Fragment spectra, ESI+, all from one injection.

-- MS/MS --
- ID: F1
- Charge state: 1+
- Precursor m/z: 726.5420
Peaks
290.2888	1;
337.2751	12 (C21H37O3+);
339.2872	26 (C21H39O3+);
363.2864	1;
381.3496	1;
388.2616	16;
390.2766	9 (C20H41NO4P+);
390.2983	2;
427.3852	2;
464.3158	1;
585.5211	1;
628.5370	1;
644.5067	1;
644.5259	1;
685.4268	2;
708.5372	2 (C41H75NO6P+ (H2O lost));
708.6768	1;
726.5399	100 (C41H77NO7P+ precursor)
Result: Composition C41H77NO7P+; not identified further. Class: Glycerophospholipids. Retention time: 631 s.

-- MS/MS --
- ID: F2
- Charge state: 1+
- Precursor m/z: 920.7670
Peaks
269.2234	1;
311.2376	1 (C22H31O+);
337.2755	1 (C21H37O3+);
339.2883	1 (C21H39O3+);
573.4834	4;
575.5013	19 (C37H67O4+);
599.5032	10 (C39H67O4+);
601.5144	7;
621.4851	6 (C41H65O4+);
623.5010	6 (C41H67O4+);
625.5146	2;
647.5022	2 (C43H67O4+);
649.5145	5;
903.7331	10;
920.7656	100 (C59H102NO6+ precursor)
Result: Composition C59H102NO6+; not identified further. Class: Glycerolipids. Retention time: 602 s.

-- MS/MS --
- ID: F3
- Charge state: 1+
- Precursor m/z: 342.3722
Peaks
58.0700	1;
254.2845	13 (C17H36N+ (C5H12O lost));
255.2923	3;
256.3008	2 (C17H38N+ (C5H10O lost));
272.2964	10 (C17H38NO+ (C5H10 lost));
301.1428	1;
342.3735	100 (C22H48NO+ precursor)
Result: Composition C22H48NO+; not identified further. Retention time: 460 s.

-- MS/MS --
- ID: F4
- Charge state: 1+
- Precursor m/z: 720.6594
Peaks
184.0730	6;
203.1788	5 (C15H23+);
369.3495	67 (C27H45+);
579.5375	22 (C40H69NO+•);
592.6696	3;
605.5512	100 (C42H71NO+•);
622.5003	9;
660.8235	4;
661.5764	9;
662.5769	7;
703.5356	4;
703.7207	5;
703.7532	4;
720.6673	37 (C49H86NO2+ precursor)
Result: Composition C49H86NO2+; not identified further. Class: Steroids and steroid derivatives. Retention time: 665 s.

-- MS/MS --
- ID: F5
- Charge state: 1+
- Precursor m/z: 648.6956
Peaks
264.2693	1;
338.3781	3 (C23H48N+);
340.3941	2 (C23H50N+);
613.6648	2 (C44H85+ (H2O + NH3 lost));
630.6088	1;
631.6744	28 (C44H87O+ (NH3 lost));
648.7017	100 (C44H90NO+ precursor)
Result: Composition C44H90NO+; not identified further. Retention time: 675 s.

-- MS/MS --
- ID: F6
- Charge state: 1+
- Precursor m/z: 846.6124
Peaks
184.0731	3;
649.6313	8;
661.6107	100 (C43H81O4+ (C3H8NO6P lost));
666.6370	11 (C42H84NO4+ (C4H5O6P lost));
667.6417	20;
684.6458	17;
788.6094	22;
829.6905	25
Result: C46H89NO10P+; most likely C46H88NO10P as [M+H]+. No structure assigned. Class: Glycerophospholipids. Retention time: 480 s.

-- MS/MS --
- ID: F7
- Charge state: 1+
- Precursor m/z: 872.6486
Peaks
125.0003	8 (C2H6O4P+);
184.0726	100 (C5H15NO4P+);
608.4603	8;
687.6256	5;
869.9171	25
Result: [M+H]+ of PC O-44:8, C52H90NO7P (rule-based lipid annotation). Only the total of carbons and double bonds is known. Retention time: 538 s.

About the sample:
Organism: Mus musculus
Strain: C57BL/6
Material: dorsal root ganglia
Treatment: high-fat diet plus streptozotocin
Time: 24 weeks of age
Title: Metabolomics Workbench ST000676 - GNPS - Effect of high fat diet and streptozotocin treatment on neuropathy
